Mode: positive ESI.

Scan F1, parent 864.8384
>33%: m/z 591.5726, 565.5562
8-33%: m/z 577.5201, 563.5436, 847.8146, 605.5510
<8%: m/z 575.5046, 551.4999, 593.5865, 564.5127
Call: Tentative composition C55H110NO5+. It comes off at 672 s.
Annotated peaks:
  847.8146: C55H107O5+
  593.5865: C39H77O3+
  591.5726: C39H75O3+
  565.5562: C37H73O3+
  563.5436: C37H71O3+

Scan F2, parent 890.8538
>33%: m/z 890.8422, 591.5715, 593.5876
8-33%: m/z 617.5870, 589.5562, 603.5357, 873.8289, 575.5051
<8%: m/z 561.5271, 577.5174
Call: Tentative composition C57H112NO5+. It comes off at 672 s.
Annotated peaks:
  873.8289: C57H109O5+
  617.5870: C41H77O3+
  593.5876: C39H77O3+
  591.5715: C39H75O3+
  589.5562: C39H73O3+
  577.5174: C37H69O4+
  561.5271: C37H69O3+

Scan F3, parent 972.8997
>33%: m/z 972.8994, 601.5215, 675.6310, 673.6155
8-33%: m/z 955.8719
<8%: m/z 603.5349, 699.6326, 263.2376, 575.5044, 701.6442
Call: Level 3: TG 59:3 | C62H114O6 | [M+NH4]+. It comes off at 673 s.
Annotated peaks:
  972.8994: C62H118NO6+ precursor
  955.8719: C62H115O6+
  675.6310: C44H83O4+
  673.6155: C44H81O4+
  603.5349: C39H71O4+
  601.5215: C39H69O4+

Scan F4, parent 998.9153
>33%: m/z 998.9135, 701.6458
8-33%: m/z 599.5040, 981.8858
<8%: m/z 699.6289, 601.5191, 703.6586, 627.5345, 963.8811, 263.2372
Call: Lipid: TG 61:4 (C64H116O6, [M+NH4]+). Sum composition; the individual chains are not resolved. It comes off at 675 s.
Annotated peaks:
  998.9135: C64H120NO6+ precursor
  981.8858: C64H117O6+
  701.6458: C46H85O4+
  699.6289: C46H83O4+
  601.5191: C39H69O4+
  599.5040: C39H67O4+

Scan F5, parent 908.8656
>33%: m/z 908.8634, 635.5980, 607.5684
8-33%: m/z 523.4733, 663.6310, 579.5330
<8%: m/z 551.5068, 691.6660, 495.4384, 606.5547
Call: triacylglycerol; TG 54:0; C57H110O6; [M+NH4]+. It comes off at 676 s.
Annotated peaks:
  908.8634: C57H114NO6+ precursor
  691.6660: C45H87O4+
  663.6310: C43H83O4+
  635.5980: C41H79O4+
  607.5684: C39H75O4+
  551.5068: C35H67O4+
  523.4733: C33H63O4+

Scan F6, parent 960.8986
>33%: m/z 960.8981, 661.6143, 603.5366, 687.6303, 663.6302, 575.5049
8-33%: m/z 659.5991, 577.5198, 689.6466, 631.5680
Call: triacylglycerol; TG 58:2; C61H114O6; [M+NH4]+. Sum composition; the individual chains are not resolved. It comes off at 677 s.
Annotated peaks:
  960.8981: C61H118NO6+ precursor
  689.6466: C45H85O4+
  687.6303: C45H83O4+
  663.6302: C43H83O4+
  661.6143: C43H81O4+
  659.5991: C43H79O4+
  631.5680: C41H75O4+
  603.5366: C39H71O4+
  577.5198: C37H69O4+
  575.5049: C37H67O4+

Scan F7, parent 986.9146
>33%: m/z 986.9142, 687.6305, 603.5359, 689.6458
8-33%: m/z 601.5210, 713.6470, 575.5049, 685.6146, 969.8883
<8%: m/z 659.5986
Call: [M+NH4]+ of TG 60:3, C63H116O6 (rule-based lipid annotation). Only the total of carbons and double bonds is known. It comes off at 677 s.
Annotated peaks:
  986.9142: C63H120NO6+ precursor
  969.8883: C63H117O6+
  713.6470: C47H85O4+
  689.6458: C45H85O4+
  687.6305: C45H83O4+
  685.6146: C45H81O4+
  659.5986: C43H79O4+
  603.5359: C39H71O4+
  601.5210: C39H69O4+
  575.5049: C37H67O4+

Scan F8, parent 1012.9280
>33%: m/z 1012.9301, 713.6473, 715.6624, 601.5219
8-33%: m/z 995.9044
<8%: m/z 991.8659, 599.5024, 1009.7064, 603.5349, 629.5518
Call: triacylglycerol; TG 62:4; C65H118O6; [M+NH4]+. It comes off at 680 s.
Annotated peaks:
  1012.9301: C65H122NO6+ precursor
  995.9044: C65H119O6+
  715.6624: C47H87O4+
  713.6473: C47H85O4+
  603.5349: C39H71O4+
  601.5219: C39H69O4+
  599.5024: C39H67O4+

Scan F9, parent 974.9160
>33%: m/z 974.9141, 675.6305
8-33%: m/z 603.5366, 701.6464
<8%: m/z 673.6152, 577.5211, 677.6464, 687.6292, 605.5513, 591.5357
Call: Lipid: TG 59:2 (C62H116O6, [M+NH4]+). It comes off at 681 s.
Annotated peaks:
  974.9141: C62H120NO6+ precursor
  701.6464: C46H85O4+
  687.6292: C45H83O4+
  677.6464: C44H85O4+
  675.6305: C44H83O4+
  673.6152: C44H81O4+
  605.5513: C39H73O4+
  603.5366: C39H71O4+
  591.5357: C38H71O4+
  577.5211: C37H69O4+

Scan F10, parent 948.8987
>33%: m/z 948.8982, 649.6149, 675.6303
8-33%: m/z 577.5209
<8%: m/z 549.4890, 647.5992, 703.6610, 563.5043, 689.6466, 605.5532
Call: Lipid: TG 57:1 (C60H114O6, [M+NH4]+). It comes off at 685 s.
Annotated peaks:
  948.8982: C60H118NO6+ precursor
  703.6610: C46H87O4+
  689.6466: C45H85O4+
  675.6303: C44H83O4+
  649.6149: C42H81O4+
  647.5992: C42H79O4+
  605.5532: C39H73O4+
  577.5209: C37H69O4+
  563.5043: C36H67O4+
  549.4890: C35H65O4+

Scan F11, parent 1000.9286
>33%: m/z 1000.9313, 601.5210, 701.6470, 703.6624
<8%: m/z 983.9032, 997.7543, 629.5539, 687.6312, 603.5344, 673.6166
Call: triacylglycerol; TG 61:3; C64H118O6; [M+NH4]+. It comes off at 688 s.
Annotated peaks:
  1000.9313: C64H122NO6+ precursor
  983.9032: C64H119O6+
  703.6624: C46H87O4+
  701.6470: C46H85O4+
  601.5210: C39H69O4+

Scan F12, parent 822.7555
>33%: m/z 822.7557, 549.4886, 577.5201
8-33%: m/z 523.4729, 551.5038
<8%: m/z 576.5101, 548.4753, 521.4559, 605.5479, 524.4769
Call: triacylglycerol; TG 48:1; C51H96O6; [M+NH4]+. Sum composition; the individual chains are not resolved. It comes off at 689 s.
Annotated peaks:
  822.7557: C51H100NO6+ precursor
  577.5201: C37H69O4+
  551.5038: C35H67O4+
  549.4886: C35H65O4+
  523.4729: C33H63O4+
  521.4559: C33H61O4+

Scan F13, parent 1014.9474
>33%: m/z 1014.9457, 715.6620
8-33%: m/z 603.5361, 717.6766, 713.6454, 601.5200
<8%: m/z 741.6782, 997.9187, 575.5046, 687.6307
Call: Lipid: TG 62:3 (C65H120O6, [M+NH4]+). It comes off at 693 s.
Annotated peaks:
  1014.9457: C65H124NO6+ precursor
  997.9187: C65H121O6+
  741.6782: C49H89O4+
  717.6766: C47H89O4+
  715.6620: C47H87O4+
  713.6454: C47H85O4+
  687.6307: C45H83O4+
  603.5361: C39H71O4+
  601.5200: C39H69O4+
  575.5046: C37H67O4+

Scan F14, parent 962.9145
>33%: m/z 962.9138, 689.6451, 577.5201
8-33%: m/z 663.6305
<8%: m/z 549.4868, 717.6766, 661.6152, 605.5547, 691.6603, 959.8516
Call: [M+NH4]+ of TG 58:1, C61H116O6 (rule-based lipid annotation). It comes off at 695 s.
Annotated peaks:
  962.9138: C61H120NO6+ precursor
  717.6766: C47H89O4+
  691.6603: C45H87O4+
  689.6451: C45H85O4+
  663.6305: C43H83O4+
  661.6152: C43H81O4+
  605.5547: C39H73O4+
  577.5201: C37H69O4+
  549.4868: C35H65O4+

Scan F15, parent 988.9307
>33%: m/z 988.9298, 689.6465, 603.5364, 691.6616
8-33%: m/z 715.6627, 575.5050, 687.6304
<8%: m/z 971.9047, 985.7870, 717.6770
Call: Lipid: TG 60:2 (C63H118O6, [M+NH4]+). It comes off at 695 s.
Annotated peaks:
  988.9298: C63H122NO6+ precursor
  971.9047: C63H119O6+
  717.6770: C47H89O4+
  715.6627: C47H87O4+
  691.6616: C45H87O4+
  689.6465: C45H85O4+
  687.6304: C45H83O4+
  603.5364: C39H71O4+
  575.5050: C37H67O4+

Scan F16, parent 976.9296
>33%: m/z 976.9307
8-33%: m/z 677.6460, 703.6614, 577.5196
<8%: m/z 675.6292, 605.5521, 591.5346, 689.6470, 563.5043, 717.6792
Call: Level 3: TG 59:1 | C62H118O6 | [M+NH4]+. It comes off at 702 s.
Annotated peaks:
  976.9307: C62H122NO6+ precursor
  717.6792: C47H89O4+
  703.6614: C46H87O4+
  689.6470: C45H85O4+
  677.6460: C44H85O4+
  675.6292: C44H83O4+
  605.5521: C39H73O4+
  591.5346: C38H71O4+
  577.5196: C37H69O4+
  563.5043: C36H67O4+

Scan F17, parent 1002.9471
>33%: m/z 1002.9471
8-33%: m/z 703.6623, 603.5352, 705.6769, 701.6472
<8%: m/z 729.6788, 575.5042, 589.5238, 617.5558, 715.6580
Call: triacylglycerol; TG 61:2; C64H120O6; [M+NH4]+. Sum composition; the individual chains are not resolved. It comes off at 705 s.
Annotated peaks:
  1002.9471: C64H124NO6+ precursor
  729.6788: C48H89O4+
  715.6580: C47H87O4+
  705.6769: C46H89O4+
  703.6623: C46H87O4+
  701.6472: C46H85O4+
  617.5558: C40H73O4+
  603.5352: C39H71O4+
  589.5238: C38H69O4+
  575.5042: C37H67O4+

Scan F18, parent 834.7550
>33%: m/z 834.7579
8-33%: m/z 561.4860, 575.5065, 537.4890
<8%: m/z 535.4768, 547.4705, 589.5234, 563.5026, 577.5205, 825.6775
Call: Level 3: TG 49:2 | C52H96O6 | [M+NH4]+. It comes off at 706 s.
Annotated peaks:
  834.7579: C52H100NO6+ precursor
  589.5234: C38H69O4+
  577.5205: C37H69O4+
  575.5065: C37H67O4+
  563.5026: C36H67O4+
  537.4890: C34H65O4+
  535.4768: C34H63O4+

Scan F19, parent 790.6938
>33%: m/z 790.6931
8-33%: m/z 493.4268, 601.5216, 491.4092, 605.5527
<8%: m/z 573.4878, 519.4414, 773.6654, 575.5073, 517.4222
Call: Lipid: TG 46:3 (C49H88O6, [M+NH4]+). Only the total of carbons and double bonds is known. It comes off at 709 s.
Annotated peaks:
  790.6931: C49H92NO6+ precursor
  773.6654: C49H89O6+
  605.5527: C39H73O4+
  601.5216: C39H69O4+
  575.5073: C37H67O4+
  573.4878: C37H65O4+
  519.4414: C33H59O4+
  493.4268: C31H57O4+
  491.4092: C31H55O4+

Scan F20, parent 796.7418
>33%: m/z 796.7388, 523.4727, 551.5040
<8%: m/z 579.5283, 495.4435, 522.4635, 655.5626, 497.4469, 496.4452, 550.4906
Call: Level 3: TG 46:0 | C49H94O6 | [M+NH4]+. It comes off at 710 s.
Annotated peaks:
  796.7388: C49H98NO6+ precursor
  551.5040: C35H67O4+
  523.4727: C33H63O4+
  495.4435: C31H59O4+

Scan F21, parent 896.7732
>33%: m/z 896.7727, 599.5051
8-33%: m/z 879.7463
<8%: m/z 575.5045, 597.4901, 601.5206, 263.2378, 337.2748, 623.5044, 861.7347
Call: triacylglycerol; TG 54:6; C57H98O6; [M+NH4]+. It comes off at 710 s.
Annotated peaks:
  896.7727: C57H102NO6+ precursor
  879.7463: C57H99O6+
  601.5206: C39H69O4+
  599.5051: C39H67O4+
  597.4901: C39H65O4+
  575.5045: C37H67O4+

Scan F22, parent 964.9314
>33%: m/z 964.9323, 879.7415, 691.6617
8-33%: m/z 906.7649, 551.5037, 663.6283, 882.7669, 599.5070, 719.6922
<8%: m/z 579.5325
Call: triacylglycerol; TG 58:0; C61H118O6; [M+NH4]+. Sum composition; the individual chains are not resolved. It comes off at 711 s.
Annotated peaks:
  964.9323: C61H122NO6+ precursor
  719.6922: C47H91O4+
  691.6617: C45H87O4+
  663.6283: C43H83O4+
  551.5037: C35H67O4+

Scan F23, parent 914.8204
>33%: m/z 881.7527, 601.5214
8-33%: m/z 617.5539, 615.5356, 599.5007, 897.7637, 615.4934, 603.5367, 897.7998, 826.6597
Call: triacylglycerol; TG 55:4; C58H104O6; [M+NH4]+. It comes off at 712 s.
Annotated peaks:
  617.5539: C40H73O4+
  615.5356: C40H71O4+
  603.5367: C39H71O4+
  601.5214: C39H69O4+

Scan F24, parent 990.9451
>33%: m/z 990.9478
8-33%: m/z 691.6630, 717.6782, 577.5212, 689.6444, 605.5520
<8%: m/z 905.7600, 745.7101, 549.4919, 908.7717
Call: Level 3: TG 60:1 | C63H120O6 | [M+NH4]+. It comes off at 712 s.
Annotated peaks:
  990.9478: C63H124NO6+ precursor
  745.7101: C49H93O4+
  717.6782: C47H89O4+
  691.6630: C45H87O4+
  689.6444: C45H85O4+
  605.5520: C39H73O4+
  577.5212: C37H69O4+

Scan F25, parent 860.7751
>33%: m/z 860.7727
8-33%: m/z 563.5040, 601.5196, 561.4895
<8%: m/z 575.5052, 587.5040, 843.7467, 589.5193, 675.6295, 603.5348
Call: [M+NH4]+ of TG 51:3, C54H98O6 (rule-based lipid annotation). It comes off at 714 s.
Annotated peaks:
  860.7727: C54H102NO6+ precursor
  843.7467: C54H99O6+
  675.6295: C44H83O4+
  603.5348: C39H71O4+
  601.5196: C39H69O4+
  589.5193: C38H69O4+
  587.5040: C38H67O4+
  575.5052: C37H67O4+
  563.5040: C36H67O4+
  561.4895: C36H65O4+

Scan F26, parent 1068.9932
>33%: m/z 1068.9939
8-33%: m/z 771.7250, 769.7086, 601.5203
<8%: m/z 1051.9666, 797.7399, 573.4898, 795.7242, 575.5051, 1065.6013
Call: Likely formula C69H126O6 ([M+NH4]+, ion C69H130NO6+). Class: Glycerolipids. Estimated probability 0.98. It comes off at 716 s.
Annotated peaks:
  1068.9939: C69H130NO6+ precursor
  1051.9666: C69H127O6+
  797.7399: C53H97O4+
  795.7242: C53H95O4+
  771.7250: C51H95O4+
  769.7086: C51H93O4+
  601.5203: C39H69O4+

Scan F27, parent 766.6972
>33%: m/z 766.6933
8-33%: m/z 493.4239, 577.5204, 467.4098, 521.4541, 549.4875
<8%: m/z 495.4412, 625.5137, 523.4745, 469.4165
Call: Lipid: TG 44:1 (C47H88O6, [M+NH4]+). Only the total of carbons and double bonds is known. It comes off at 716 s.
Annotated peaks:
  766.6933: C47H92NO6+ precursor
  577.5204: C37H69O4+
  549.4875: C35H65O4+
  523.4745: C33H63O4+
  495.4412: C31H59O4+
  493.4239: C31H57O4+
  467.4098: C29H55O4+

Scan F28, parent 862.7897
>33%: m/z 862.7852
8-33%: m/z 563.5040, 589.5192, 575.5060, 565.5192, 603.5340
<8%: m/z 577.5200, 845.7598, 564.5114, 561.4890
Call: Lipid: TG 51:2 (C54H100O6, [M+NH4]+). It comes off at 726 s.
Annotated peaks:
  862.7852: C54H104NO6+ precursor
  845.7598: C54H101O6+
  603.5340: C39H71O4+
  589.5192: C38H69O4+
  577.5200: C37H69O4+
  575.5060: C37H67O4+
  565.5192: C36H69O4+
  563.5040: C36H67O4+
  561.4890: C36H65O4+

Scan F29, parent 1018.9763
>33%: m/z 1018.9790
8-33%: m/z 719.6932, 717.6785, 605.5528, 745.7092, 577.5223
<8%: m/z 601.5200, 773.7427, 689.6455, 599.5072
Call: [M+NH4]+ of TG 62:1, C65H124O6 (rule-based lipid annotation). Sum composition; the individual chains are not resolved. It comes off at 731 s.
Annotated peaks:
  1018.9790: C65H128NO6+ precursor
  773.7427: C51H97O4+
  745.7092: C49H93O4+
  719.6932: C47H91O4+
  717.6785: C47H89O4+
  689.6455: C45H85O4+
  605.5528: C39H73O4+
  577.5223: C37H69O4+

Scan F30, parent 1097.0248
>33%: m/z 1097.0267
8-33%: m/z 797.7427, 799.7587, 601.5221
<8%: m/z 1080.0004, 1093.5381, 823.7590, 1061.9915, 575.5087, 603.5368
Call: Likely formula C71H130O6 ([M+NH4]+, ion C71H134NO6+). Class: Glycerolipids. Estimated probability 0.98. It comes off at 736 s.
Annotated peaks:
  1097.0267: C71H134NO6+ precursor
  1080.0004: C71H131O6+
  799.7587: C53H99O4+
  797.7427: C53H97O4+

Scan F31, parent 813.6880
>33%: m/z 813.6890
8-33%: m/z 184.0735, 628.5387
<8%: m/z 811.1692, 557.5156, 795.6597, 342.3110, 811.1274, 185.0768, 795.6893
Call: [M+H]+ of SM 42:2;O2, C47H93N2O6P (rule-based lipid annotation). It comes off at 742 s.
Annotated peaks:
  813.6890: C47H94N2O6P+ precursor
  184.0735: C5H15NO4P+

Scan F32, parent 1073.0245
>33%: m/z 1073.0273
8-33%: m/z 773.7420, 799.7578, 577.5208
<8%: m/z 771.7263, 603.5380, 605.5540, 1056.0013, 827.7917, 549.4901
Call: Tentative composition C69H134NO6+. It comes off at 752 s.
Annotated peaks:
  1073.0273: C69H134NO6+ precursor
  1056.0013: C69H131O6+
  827.7917: C55H103O4+
  799.7578: C53H99O4+
  773.7420: C51H97O4+
  771.7263: C51H95O4+
  605.5540: C39H73O4+
  603.5380: C39H71O4+

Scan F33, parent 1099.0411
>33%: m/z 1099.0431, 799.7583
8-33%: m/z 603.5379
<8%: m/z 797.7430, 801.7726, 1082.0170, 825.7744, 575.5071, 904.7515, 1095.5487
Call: Likely formula C71H132O6 ([M+NH4]+, ion C71H136NO6+). Estimated probability 0.99. It comes off at 753 s.
Annotated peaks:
  1099.0431: C71H136NO6+ precursor
  1082.0170: C71H133O6+
  825.7744: C55H101O4+
  801.7726: C53H101O4+
  799.7583: C53H99O4+
  797.7430: C53H97O4+

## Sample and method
Species: Rattus norvegicus
Material: mammary gland fat pad
Method: QTOF positive mode
Dataset: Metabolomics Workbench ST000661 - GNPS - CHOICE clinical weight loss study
